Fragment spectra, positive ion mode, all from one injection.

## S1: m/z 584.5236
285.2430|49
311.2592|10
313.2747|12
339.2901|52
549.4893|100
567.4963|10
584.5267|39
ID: diacylglycerol; DG 14:0_18:1; C35H66O5; [M+NH4]+. Chain lengths come from the fragments; sn-positions and double-bond positions are open. Eluted at 7.4 min.
Peaks:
  m/z 285.2430 C17H33O3+
  m/z 311.2592 C19H35O3+
  m/z 313.2747 C19H37O3+
  m/z 339.2901 C21H39O3+
  m/z 549.4893 C35H65O4+ (H2O + NH3 lost)
  m/z 567.4963 C35H67O5+ (NH3 lost)
  m/z 584.5267 C35H70NO5+ precursor

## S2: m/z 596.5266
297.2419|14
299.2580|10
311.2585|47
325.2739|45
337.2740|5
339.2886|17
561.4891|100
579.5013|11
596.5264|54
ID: Fragments are those of a diacylglycerol. Mass fits DG 33:2, C36H66O5, as [M+NH4]+. Eluted at 7.3 min.
Peaks:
  m/z 297.2419 C18H33O3+
  m/z 299.2580 C18H35O3+
  m/z 311.2585 C19H35O3+
  m/z 325.2739 C20H37O3+
  m/z 337.2740 C21H37O3+
  m/z 339.2886 C21H39O3+
  m/z 561.4891 C36H65O4+ (H2O + NH3 lost)
  m/z 579.5013 C36H67O5+ (NH3 lost)
  m/z 596.5264 C36H70NO5+ precursor

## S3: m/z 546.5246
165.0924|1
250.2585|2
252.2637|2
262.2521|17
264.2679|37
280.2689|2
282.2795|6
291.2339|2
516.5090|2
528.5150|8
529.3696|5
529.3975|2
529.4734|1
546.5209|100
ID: Fragments are those of a ceramide. Mass fits Cer 36:2;O2, C36H69NO3, as [M+H-H2O]+. Eluted at 8.4 min.
Peaks:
  m/z 262.2521 C18H32N+
  m/z 264.2679 C18H34N+
  m/z 282.2795 C18H36NO+
  m/z 291.2339 C19H31O2+
  m/z 528.5150 C36H66NO+ (H2O lost)
  m/z 546.5209 C36H68NO2+ precursor

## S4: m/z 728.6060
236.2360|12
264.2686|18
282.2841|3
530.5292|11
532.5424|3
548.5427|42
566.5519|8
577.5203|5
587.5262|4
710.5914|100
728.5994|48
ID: Ion C42H82NO8+, likely [M+H]+ of C42H81NO8; structure open. Likely class: Sphingolipids. Confidence 0.99. Eluted at 6.9 min.
Peaks:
  m/z 236.2360 C16H30N+
  m/z 264.2686 C18H34N+
  m/z 530.5292 C36H68NO+
  m/z 548.5427 C36H70NO2+
  m/z 566.5519 C36H72NO3+
  m/z 577.5203 C37H69O4+
  m/z 710.5914 C42H80NO7+ (H2O lost)
  m/z 728.5994 C42H82NO8+ precursor

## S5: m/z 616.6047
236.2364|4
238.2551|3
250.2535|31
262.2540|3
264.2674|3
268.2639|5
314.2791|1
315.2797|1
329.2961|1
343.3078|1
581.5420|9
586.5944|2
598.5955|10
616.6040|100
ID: Ion C41H78NO2+, likely [M+H-H2O]+ of C41H79NO3; structure open. Likely class: Sphingolipids. Confidence 0.97. Eluted at 8.3 min.
Peaks:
  m/z 236.2364 C16H30N+
  m/z 250.2535 C17H32N+
  m/z 262.2540 C18H32N+
  m/z 264.2674 C18H34N+
  m/z 268.2639 C17H34NO+
  m/z 586.5944 C40H76NO+ (CH2O lost)
  m/z 598.5955 C41H76NO+ (H2O lost)
  m/z 616.6040 C41H78NO2+ precursor

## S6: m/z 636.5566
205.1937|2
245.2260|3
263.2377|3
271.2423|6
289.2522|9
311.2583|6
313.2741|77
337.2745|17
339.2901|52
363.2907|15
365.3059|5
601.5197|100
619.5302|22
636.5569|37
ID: Fragments are those of a diacylglycerol. Mass fits DG 36:3, C39H70O5, as [M+NH4]+. Eluted at 7.8 min.
Peaks:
  m/z 271.2423 C20H31+
  m/z 289.2522 C20H33O+
  m/z 311.2583 C19H35O3+
  m/z 313.2741 C19H37O3+
  m/z 337.2745 C21H37O3+
  m/z 339.2901 C21H39O3+
  m/z 363.2907 C23H39O3+
  m/z 365.3059 C23H41O3+
  m/z 601.5197 C39H69O4+ (H2O + NH3 lost)
  m/z 619.5302 C39H71O5+ (NH3 lost)
  m/z 636.5569 C39H74NO5+ precursor

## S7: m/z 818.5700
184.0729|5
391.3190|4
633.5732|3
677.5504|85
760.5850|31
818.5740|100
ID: Composition C47H81NO8P+; not identified further. Likely class: Glycerophospholipids. Confidence 0.96. Eluted at 6.8 min.
Peaks:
  m/z 184.0729 C5H15NO4P+
  m/z 391.3190 C25H43O3+
  m/z 677.5504 C45H73O4+
  m/z 818.5740 C47H81NO8P+ precursor

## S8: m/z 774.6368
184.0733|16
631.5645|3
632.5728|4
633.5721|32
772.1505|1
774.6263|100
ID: ether phosphatidylcholine; PC O-36:1; C44H88NO7P; [M+H]+. Sum composition; the individual chains are not resolved. Eluted at 7.6 min.
Peaks:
  m/z 184.0733 C5H15NO4P+
  m/z 631.5645 C41H75O4+
  m/z 632.5728 C37H79NO4P+

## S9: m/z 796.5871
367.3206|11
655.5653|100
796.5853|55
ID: Composition C45H83NO8P+; not identified further. Likely class: Glycerophospholipids. Confidence 0.96. Eluted at 7.3 min.
Peaks:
  m/z 367.3206 C23H43O3+
  m/z 655.5653 C43H75O4+
  m/z 796.5853 C45H83NO8P+ precursor

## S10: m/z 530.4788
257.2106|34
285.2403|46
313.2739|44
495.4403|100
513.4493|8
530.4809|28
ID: Fragments are those of a diacylglycerol. Mass fits DG 28:0, C31H60O5, as [M+NH4]+. Only the total of carbons and double bonds is known. Eluted at 6.8 min.
Peaks:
  m/z 257.2106 C15H29O3+
  m/z 285.2403 C17H33O3+
  m/z 313.2739 C19H37O3+
  m/z 495.4403 C31H59O4+ (H2O + NH3 lost)
  m/z 513.4493 C31H61O5+ (NH3 lost)
  m/z 530.4809 C31H64NO5+ precursor

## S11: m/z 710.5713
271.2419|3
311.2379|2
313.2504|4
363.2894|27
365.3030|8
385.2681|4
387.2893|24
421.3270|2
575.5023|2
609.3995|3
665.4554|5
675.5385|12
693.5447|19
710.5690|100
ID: Head-group and chain ions give diacylglycerol: DG 20:3_22:5, C45H72O5, [M+NH4]+. Eluted at 7.8 min.
Peaks:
  m/z 271.2419 C20H31+
  m/z 311.2379 C22H31O+
  m/z 313.2504 C22H33O+
  m/z 363.2894 C23H39O3+
  m/z 365.3030 C23H41O3+
  m/z 387.2893 C25H39O3+
  m/z 575.5023 C37H67O4+
  m/z 675.5385 C45H71O4+ (H2O + NH3 lost)
  m/z 693.5447 C45H73O5+ (NH3 lost)
  m/z 710.5690 C45H76NO5+ precursor

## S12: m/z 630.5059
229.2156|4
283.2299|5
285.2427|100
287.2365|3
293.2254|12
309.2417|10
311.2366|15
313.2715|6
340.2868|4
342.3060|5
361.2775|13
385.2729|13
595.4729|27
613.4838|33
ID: [M+NH4]+ of DG 36:6, C39H64O5 (rule-based lipid annotation). Only the total of carbons and double bonds is known. Eluted at 6.9 min.
Peaks:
  m/z 285.2427 C17H33O3+
  m/z 293.2254 C22H29+
  m/z 309.2417 C19H33O3+
  m/z 311.2366 C22H31O+
  m/z 313.2715 C19H37O3+
  m/z 340.2868 C20H38NO3+
  m/z 385.2729 C25H37O3+
  m/z 595.4729 C39H63O4+ (H2O + NH3 lost)
  m/z 613.4838 C39H65O5+ (NH3 lost)

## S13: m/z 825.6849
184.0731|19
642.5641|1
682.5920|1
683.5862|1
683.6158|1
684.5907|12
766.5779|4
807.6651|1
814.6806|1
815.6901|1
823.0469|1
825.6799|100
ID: Composition C48H94N2O6P+; not identified further. Likely class: Sphingolipids. Confidence 0.95. Eluted at 7.6 min.
Peaks:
  m/z 184.0731 C5H15NO4P+
  m/z 825.6799 C48H94N2O6P+ precursor

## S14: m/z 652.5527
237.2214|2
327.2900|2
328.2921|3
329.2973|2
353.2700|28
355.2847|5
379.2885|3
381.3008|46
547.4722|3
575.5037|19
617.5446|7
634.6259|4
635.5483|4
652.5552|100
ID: Ion C39H74NO6+, likely [M+NH4]+ of C39H70O6; structure open. Likely class: Glycerolipids. Confidence 0.92. Eluted at 8.0 min.
Peaks:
  m/z 237.2214 C16H29O+
  m/z 327.2900 C20H39O3+
  m/z 353.2700 C21H37O4+
  m/z 355.2847 C21H39O4+
  m/z 381.3008 C23H41O4+
  m/z 547.4722 C35H63O4+
  m/z 575.5037 C37H67O4+ (C2H7NO2 lost)
  m/z 652.5552 C39H74NO6+ precursor

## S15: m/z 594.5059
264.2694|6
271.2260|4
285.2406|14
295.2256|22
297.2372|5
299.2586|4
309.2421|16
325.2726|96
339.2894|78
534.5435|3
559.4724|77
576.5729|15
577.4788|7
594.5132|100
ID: Tentative composition C36H68NO5+. Eluted at 7.1 min.
Peaks:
  m/z 264.2694 C18H34N+
  m/z 271.2260 C16H31O3+
  m/z 285.2406 C17H33O3+
  m/z 295.2256 C18H31O3+
  m/z 309.2421 C19H33O3+
  m/z 325.2726 C20H37O3+
  m/z 339.2894 C21H39O3+
  m/z 559.4724 C36H63O4+ (H2O + NH3 lost)
  m/z 577.4788 C36H65O5+ (NH3 lost)
  m/z 594.5132 C36H68NO5+ precursor

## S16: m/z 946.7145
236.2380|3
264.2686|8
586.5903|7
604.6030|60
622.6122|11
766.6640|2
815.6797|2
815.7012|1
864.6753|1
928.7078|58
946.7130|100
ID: Ion C52H100NO13+, likely [M+H]+ of C52H99NO13; structure open. Likely class: Sphingolipids. Confidence 1.00. Eluted at 7.7 min.
Peaks:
  m/z 236.2380 C16H30N+
  m/z 264.2686 C18H34N+
  m/z 586.5903 C40H76NO+
  m/z 604.6030 C40H78NO2+
  m/z 622.6122 C40H80NO3+
  m/z 928.7078 C52H98NO12+ (H2O lost)
  m/z 946.7130 C52H100NO13+ precursor

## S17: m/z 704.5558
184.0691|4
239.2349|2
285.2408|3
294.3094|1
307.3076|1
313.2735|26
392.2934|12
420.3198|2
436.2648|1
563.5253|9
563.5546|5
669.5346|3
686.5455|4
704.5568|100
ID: Ion C39H79NO7P+, likely [M+H]+ of C39H78NO7P; structure open. Likely class: Glycerophospholipids. Confidence 0.95. Eluted at 7.6 min.
Peaks:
  m/z 239.2349 C16H31O+
  m/z 285.2408 C17H33O3+
  m/z 313.2735 C19H37O3+
  m/z 392.2934 C20H43NO4P+
  m/z 686.5455 C39H77NO6P+ (H2O lost)
  m/z 704.5568 C39H79NO7P+ precursor

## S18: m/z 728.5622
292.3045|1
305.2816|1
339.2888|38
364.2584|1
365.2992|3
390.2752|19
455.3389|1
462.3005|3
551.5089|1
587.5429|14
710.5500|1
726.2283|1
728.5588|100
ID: Lipid PE O-36:3 (C41H78NO7P, [M+H]+); chains and positions are not fixed. Confidence 0.94. Eluted at 7.2 min.
Peaks:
  m/z 339.2888 C21H39O3+
  m/z 390.2752 C20H41NO4P+
  m/z 462.3005 C23H45NO6P+
  m/z 587.5429 C39H71O3+
  m/z 728.5588 C41H79NO7P+ precursor

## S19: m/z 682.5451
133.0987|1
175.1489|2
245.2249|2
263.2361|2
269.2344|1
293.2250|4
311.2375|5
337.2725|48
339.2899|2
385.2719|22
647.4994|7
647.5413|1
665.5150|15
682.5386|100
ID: Tentative composition C43H72NO5+. Eluted at 7.2 min.
Peaks:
  m/z 245.2249 C18H29+
  m/z 263.2361 C18H31O+
  m/z 293.2250 C22H29+
  m/z 311.2375 C22H31O+
  m/z 337.2725 C21H37O3+
  m/z 385.2719 C25H37O3+
  m/z 647.4994 C43H67O4+ (H2O + NH3 lost)
  m/z 665.5150 C43H69O5+ (NH3 lost)
  m/z 682.5386 C43H72NO5+ precursor

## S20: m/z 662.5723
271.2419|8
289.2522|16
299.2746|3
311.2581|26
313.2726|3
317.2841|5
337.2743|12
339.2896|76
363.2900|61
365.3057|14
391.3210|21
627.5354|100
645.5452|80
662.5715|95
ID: Fragments are those of a diacylglycerol. Mass fits DG 38:4, C41H72O5, as [M+NH4]+. Sum composition; the individual chains are not resolved. Eluted at 7.8 min.
Peaks:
  m/z 271.2419 C20H31+
  m/z 289.2522 C20H33O+
  m/z 311.2581 C19H35O3+
  m/z 317.2841 C22H37O+
  m/z 337.2743 C21H37O3+
  m/z 339.2896 C21H39O3+
  m/z 363.2900 C23H39O3+
  m/z 365.3057 C23H41O3+
  m/z 391.3210 C25H43O3+
  m/z 627.5354 C41H71O4+ (H2O + NH3 lost)
  m/z 645.5452 C41H73O5+ (NH3 lost)
  m/z 662.5715 C41H76NO5+ precursor

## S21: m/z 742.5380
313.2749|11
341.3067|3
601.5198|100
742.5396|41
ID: Composition C41H77NO8P+; not identified further. Likely class: Glycerophospholipids. Confidence 0.92. Eluted at 6.8 min.
Peaks:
  m/z 313.2749 C19H37O3+
  m/z 601.5198 C39H69O4+
  m/z 742.5396 C41H77NO8P+ precursor

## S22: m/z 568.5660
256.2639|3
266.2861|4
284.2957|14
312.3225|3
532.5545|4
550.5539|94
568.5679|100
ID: C36H73NO3, seen as [M+H]+: Cer 36:0;O2. Sum composition; the individual chains are not resolved. Belongs to ceramide. Eluted at 7.6 min.
Peaks:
  m/z 256.2639 C16H34NO+
  m/z 266.2861 C18H36N+
  m/z 284.2957 C18H38NO+
  m/z 550.5539 C36H72NO2+ (H2O lost)
  m/z 568.5679 C36H74NO3+ precursor

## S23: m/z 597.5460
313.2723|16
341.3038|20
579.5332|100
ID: Ion C37H73O5+, likely [M+H]+ of C37H72O5; structure open. Likely class: Glycerolipids. Confidence 1.00. Eluted at 8.4 min.
Peaks:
  m/z 313.2723 C19H37O3+
  m/z 341.3038 C21H41O3+
  m/z 579.5332 C37H71O4+ (H2O lost)

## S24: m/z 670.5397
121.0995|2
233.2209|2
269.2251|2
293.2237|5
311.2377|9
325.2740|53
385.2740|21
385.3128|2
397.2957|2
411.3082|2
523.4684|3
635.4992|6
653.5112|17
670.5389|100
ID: Level 3: DG 17:1_22:6 | C42H68O5 | [M+NH4]+. Chain lengths come from the fragments; sn-positions and double-bond positions are open. Eluted at 7.3 min.
Peaks:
  m/z 311.2377 C22H31O+
  m/z 325.2740 C20H37O3+
  m/z 385.2740 C25H37O3+
  m/z 385.3128 C26H41O2+
  m/z 523.4684 C33H63O4+
  m/z 635.4992 C42H67O4+ (H2O + NH3 lost)
  m/z 653.5112 C42H69O5+ (NH3 lost)
  m/z 670.5389 C42H72NO5+ precursor

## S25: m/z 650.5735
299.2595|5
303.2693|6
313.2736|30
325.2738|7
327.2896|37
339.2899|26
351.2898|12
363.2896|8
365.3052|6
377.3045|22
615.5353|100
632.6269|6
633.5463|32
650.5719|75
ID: Lipid: DG 37:3 (C40H72O5, [M+NH4]+). Sum composition; the individual chains are not resolved. Eluted at 8.0 min.
Peaks:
  m/z 299.2595 C18H35O3+
  m/z 303.2693 C21H35O+
  m/z 313.2736 C19H37O3+
  m/z 325.2738 C20H37O3+
  m/z 327.2896 C20H39O3+
  m/z 339.2899 C21H39O3+
  m/z 351.2898 C22H39O3+
  m/z 363.2896 C23H39O3+
  m/z 365.3052 C23H41O3+
  m/z 377.3045 C24H41O3+
  m/z 615.5353 C40H71O4+ (H2O + NH3 lost)
  m/z 633.5463 C40H73O5+ (NH3 lost)
  m/z 650.5719 C40H76NO5+ precursor

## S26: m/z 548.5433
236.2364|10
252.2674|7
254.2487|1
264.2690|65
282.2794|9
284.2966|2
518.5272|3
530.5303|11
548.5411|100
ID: Composition C36H70NO2+; not identified further. Likely class: Sphingolipids. Confidence 1.00. Eluted at 7.4 min.
Peaks:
  m/z 236.2364 C16H30N+
  m/z 252.2674 C17H34N+
  m/z 264.2690 C18H34N+
  m/z 282.2794 C18H36NO+
  m/z 518.5272 C35H68NO+ (CH2O lost)
  m/z 530.5303 C36H68NO+ (H2O lost)
  m/z 548.5411 C36H70NO2+ precursor

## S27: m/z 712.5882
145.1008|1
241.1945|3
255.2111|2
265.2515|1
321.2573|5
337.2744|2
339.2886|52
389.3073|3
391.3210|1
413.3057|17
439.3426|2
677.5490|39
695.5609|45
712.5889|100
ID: Head-group and chain ions give diacylglycerol: DG 18:1_24:6, C45H74O5, [M+NH4]+. Chain lengths come from the fragments; sn-positions and double-bond positions are open. Eluted at 7.9 min.
Peaks:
  m/z 241.1945 C18H25+
  m/z 255.2111 C19H27+
  m/z 321.2573 C24H33+
  m/z 337.2744 C21H37O3+
  m/z 339.2886 C21H39O3+
  m/z 413.3057 C27H41O3+
  m/z 677.5490 C45H73O4+ (H2O + NH3 lost)
  m/z 695.5609 C45H75O5+ (NH3 lost)
  m/z 712.5889 C45H78NO5+ precursor

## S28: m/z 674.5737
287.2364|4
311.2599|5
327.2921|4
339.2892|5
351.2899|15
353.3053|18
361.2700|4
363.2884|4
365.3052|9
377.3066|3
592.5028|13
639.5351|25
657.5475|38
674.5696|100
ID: Level 3: DG 39:5 | C42H72O5 | [M+NH4]+. Eluted at 7.8 min.
Peaks:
  m/z 287.2364 C20H31O+
  m/z 339.2892 C21H39O3+
  m/z 351.2899 C22H39O3+
  m/z 353.3053 C22H41O3+
  m/z 363.2884 C23H39O3+
  m/z 365.3052 C23H41O3+
  m/z 377.3066 C24H41O3+
  m/z 639.5351 C42H71O4+ (H2O + NH3 lost)
  m/z 657.5475 C42H73O5+ (NH3 lost)
  m/z 674.5696 C42H76NO5+ precursor

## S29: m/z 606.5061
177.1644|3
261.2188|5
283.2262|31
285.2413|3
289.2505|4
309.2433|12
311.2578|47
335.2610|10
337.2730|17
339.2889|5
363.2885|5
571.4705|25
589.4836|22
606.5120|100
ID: Lipid: DG 34:4 (C37H64O5, [M+NH4]+). Eluted at 6.9 min.
Peaks:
  m/z 177.1644 C13H21+
  m/z 283.2262 C17H31O3+
  m/z 285.2413 C17H33O3+
  m/z 289.2505 C20H33O+
  m/z 309.2433 C19H33O3+
  m/z 311.2578 C19H35O3+
  m/z 337.2730 C21H37O3+
  m/z 339.2889 C21H39O3+
  m/z 363.2885 C23H39O3+
  m/z 571.4705 C37H63O4+ (H2O + NH3 lost)
  m/z 589.4836 C37H65O5+ (NH3 lost)
  m/z 606.5120 C37H68NO5+ precursor

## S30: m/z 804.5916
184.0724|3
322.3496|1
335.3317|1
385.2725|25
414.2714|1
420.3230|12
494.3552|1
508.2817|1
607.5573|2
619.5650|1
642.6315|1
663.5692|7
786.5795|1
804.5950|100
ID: Composition C47H83NO7P+; not identified further. Likely class: Glycerophospholipids. Confidence 0.95. Eluted at 7.7 min.
Peaks:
  m/z 184.0724 C5H15NO4P+
  m/z 335.3317 C23H43O+
  m/z 508.2817 C27H43NO6P+
  m/z 619.5650 C40H75O4+
  m/z 786.5795 C47H81NO6P+ (H2O lost)
  m/z 804.5950 C47H83NO7P+ precursor

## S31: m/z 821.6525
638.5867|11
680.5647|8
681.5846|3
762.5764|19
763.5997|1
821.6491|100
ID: Ion C46H91N2NaO6P+, likely [M+Na]+ of C46H91N2O6P; structure open. Likely class: Sphingolipids. Confidence 0.97. Eluted at 7.5 min.
Peaks:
  m/z 762.5764 C43H82NNaO6P+ (C3H9N lost)
  m/z 763.5997 C44H85NaO6P+ (C2H6N2 lost)
  m/z 821.6491 C46H91N2NaO6P+ precursor

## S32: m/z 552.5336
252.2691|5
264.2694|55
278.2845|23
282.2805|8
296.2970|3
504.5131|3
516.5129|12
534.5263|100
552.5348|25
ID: Lipid: Cer 35:1;O2 (C35H69NO3, [M+H]+). Sum composition; the individual chains are not resolved. Eluted at 7.1 min.
Peaks:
  m/z 252.2691 C17H34N+
  m/z 264.2694 C18H34N+
  m/z 278.2845 C19H36N+
  m/z 282.2805 C18H36NO+
  m/z 516.5129 C35H66NO+ (2 H2O lost)
  m/z 534.5263 C35H68NO2+ (H2O lost)
  m/z 552.5348 C35H70NO3+ precursor

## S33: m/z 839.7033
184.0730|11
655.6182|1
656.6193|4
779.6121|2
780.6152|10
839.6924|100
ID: sphingomyelin; SM 44:3;O2; C49H95N2O6P; [M+H]+. Eluted at 7.8 min.
Peaks:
  m/z 184.0730 C5H15NO4P+
  m/z 839.6924 C49H96N2O6P+ precursor

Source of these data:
This injection: method: positive mode QTOF lipidomics; run type: pooled QC
Study: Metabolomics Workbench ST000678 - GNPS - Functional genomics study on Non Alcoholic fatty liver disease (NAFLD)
